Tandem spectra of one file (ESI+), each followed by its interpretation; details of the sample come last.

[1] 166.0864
strong (>30%): 103.0553 [C8H7+ (CH5NO2 lost)] 120.0819
medium (5-30%): 104.0592 118.0651 [C8H8N+ (CH4O2 lost)] 121.0849
weak (<5%): 91.0549 [C7H7+ benzyl/tropylium] 102.0477 107.0517
Annotation: Putatively Phenylalanine (C9H11NO2, [M+H]+): NC(Cc1ccccc1)C(=O)O. Observed at 33 s.

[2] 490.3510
strong (>30%): 255.2108 [C19H27+] 273.2215 [C19H29O+] 412.3224 [C27H42NO2+ (C2H6O3 lost)] 430.3317 [C27H44NO3+ (C2H4O2 lost)]
medium (5-30%): 137.0952 147.1174 [C11H15+] 161.1324 [C12H17+] 164.0688 256.2146 274.2296 [C19H30O+•] 383.2942 [C26H39O2+] 431.3377 473.3545 490.3496 [C29H48NO5+ precursor]
Annotation: Composition C29H48NO5+; not identified further. (p = 0.98). Observed at 403 s.
Ranked candidates for C29H47NO5 [M+H]+: CC(=O)OC1CC2C3CCC4C(=O)C(O)CCC4(C)C3CCC2(C)C1C(C)C1NCC(C)CC1O, p=0.06 | CC(=O)OC1CC(CO)CNC12OC1CC3C4CCC5CC(O)CCC5(C)C4CCC3(C)C1C2C (in silico), p=0.04 | none of these, p=0.90

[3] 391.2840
strong (>30%): 147.1160 [C11H15+] 215.1783 309.2573 [C23H33+ (CH6O4 lost)] 327.2679 [C23H35O+ (CH2O2 + H2O lost)] 355.2661
medium (5-30%): 107.0851 [C8H11+] 145.1021 [C11H13+] 159.1166 [C12H15+] 199.1484 [C15H19+] 201.1634 [C15H21+] 213.1617 216.1801 328.2726 337.2517 [C24H33O+ (3 H2O lost)]
Annotation: Level 2: 12-Ketolithocholic acid | C24H38O4 | [M+H]+ | CC(CCC(=O)O)C1CCC2C3CCC4CC(O)CCC4(C)C3CC(=O)C12C. Observed at 447 s.

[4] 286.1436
strong (>30%): 135.0447 [C8H7O2+] 201.0545 [C12H9O3+ (C5H11N lost)]
medium (5-30%): 115.0547 [C9H7+] 143.0492 [C10H7O+] 159.0441 [C10H7O2+] 171.0450 [C11H7O2+] 172.0487 173.0578 202.0560 286.1423 [C17H20NO3+ precursor]
weak (<5%): 136.0484
Annotation: C17H19NO3, [M+H]+: Piperine or an isomer (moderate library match). O=C(C=CC=Cc1ccc2c(c1)OCO2)N1CCCCC1. Observed at 456 s.

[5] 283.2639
strong (>30%): 93.0703 [C7H9+] 95.0864 [C7H11+] 107.0864 [C8H11+] 109.1014 [C8H13+] 111.0811 [C7H11O+] 121.1015 [C9H13+] 135.1169 [C10H15+] 139.1125 [C9H15O+] 149.1319 [C11H17+] 163.1488
medium (5-30%): 97.1018 [C7H13+] 153.1274 [C10H17O+] 167.1432 [C11H19O+] 177.1641
Annotation: Composition C18H35O2+; not identified further. (p = 1.00). Observed at 618 s.

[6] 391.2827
strong (>30%): 133.1011 [C10H13+] 145.1008 [C11H13+] 147.1166 [C11H15+] 159.1167 [C12H15+] 161.1323 [C12H17+] 213.1634 [C16H21+] 309.2575 [C23H33+ (CH6O4 lost)] 325.2512 355.2610
medium (5-30%): 173.1315 199.1485 [C15H19+] 215.1783 319.2406 [C24H31+ (H8O4 lost)] 371.2590
Annotation: [M+H]+ of C24H38O4. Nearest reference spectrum 12-Ketolithocholic acid, CC(CCC(=O)O)C1CCC2C3CCC4CC(O)CCC4(C)C3CC(=O)C12C; the fit is partial, so an isomer is as likely. Observed at 482 s.

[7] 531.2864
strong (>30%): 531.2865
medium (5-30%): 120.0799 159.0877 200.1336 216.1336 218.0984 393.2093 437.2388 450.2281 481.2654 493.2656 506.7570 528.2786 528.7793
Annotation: Unknown. Observed at 286 s.

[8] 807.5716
strong (>30%): 415.2812 [C24H40NaO4+]
medium (5-30%): 357.2766 [C22H38NaO2+] 413.2660 [C24H38NaO4+] 416.2831 417.2870 433.2906
Annotation: Composition C48H80NaO8+; not identified further. Likely class: Steroids and steroid derivatives. (p = 1.00). Observed at 503 s.

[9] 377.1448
strong (>30%): 243.0877
medium (5-30%): 172.0867 [C10H10N3+] 198.0685 [C13H10O2+•] 200.0826 [C11H10N3O+] 216.0752 244.0912 359.1356 [C17H19N4O5+ (H2O lost)] 377.1457 [C17H21N4O6+ precursor]
Annotation: C17H20N4O6, seen as [M+H]+; assigned to Riboflavin, Cc1cc2nc3c(=O)[nH]c(=O)nc-3n(CC(O)C(O)C(O)CO)c2cc1C. Likely class: Pteridines and derivatives. (p = 0.91). Observed at 195 s.
Ranked candidates for C17H20N4O6 [M+H]+: Riboflavin, Cc1cc2nc3c(=O)[nH]c(=O)nc-3n(CC(O)C(O)C(O)CO)c2cc1C, p=0.91 | none of these, p=0.09

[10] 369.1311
strong (>30%): 145.0284 [C9H5O2+] 161.0609 177.0544 [C10H9O3+]
medium (5-30%): 117.0328 [C8H5O+] 137.0602 [C8H9O2+] 143.0458 149.0578 151.0757 [C9H11O2+] 178.0580 213.0789 253.0846 [C16H13O3+] 285.1118 [C17H17O4+ (C4H4O2 lost)] 286.1098 308.1241
Annotation: curcumin, COc1cc(C=CC(=O)CC(=O)C=Cc2ccc(O)c(OC)c2)ccc1O or a close isomer (C21H20O6, [M+H]+). (p = 0.95). Observed at 461 s.
Ranked candidates for C21H20O6 [M+H]+: curcumin, COc1cc(C=CC(=O)CC(=O)C=Cc2ccc(O)c(OC)c2)ccc1O, p=0.42 | none of these, p=0.58

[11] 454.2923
strong (>30%): 313.2720
medium (5-30%): 155.0096 [C3H8O5P+] 282.2759 314.2756
weak (<5%): 119.0877 239.2351
Annotation: LPE 16:0, C21H44NO7P, [M+H]+; lysophosphatidylethanolamine by its class-specific fragments. Observed at 546 s.

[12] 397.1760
strong (>30%): 190.0860 [C11H12NO2+] 351.1703 [C21H23N2O3+ (CH2O2 lost)]
medium (5-30%): 118.0655 [C8H8N+] 120.0842 130.0655 [C9H8N+] 131.0739 [C9H9N+•] 133.0834 144.0806 [C10H10N+] 146.0962 [C10H12N+] 164.0709 [C9H10NO2+] 191.0871 272.1309 352.1736 397.1712
Annotation: Formula C22H24N2O5, ion [M+H]+. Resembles Benazeprilat (O=C(O)CN1C(=O)C(NC(CCc2ccccc2)C(=O)O)CCc2ccccc21) but not peak for peak; possibly an isomer. Observed at 272 s.

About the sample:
Organism: Homo sapiens
Acquired on: maXis
Study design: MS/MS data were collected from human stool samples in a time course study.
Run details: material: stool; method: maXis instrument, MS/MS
Project: Human Stool Study from Human Stool
MassIVE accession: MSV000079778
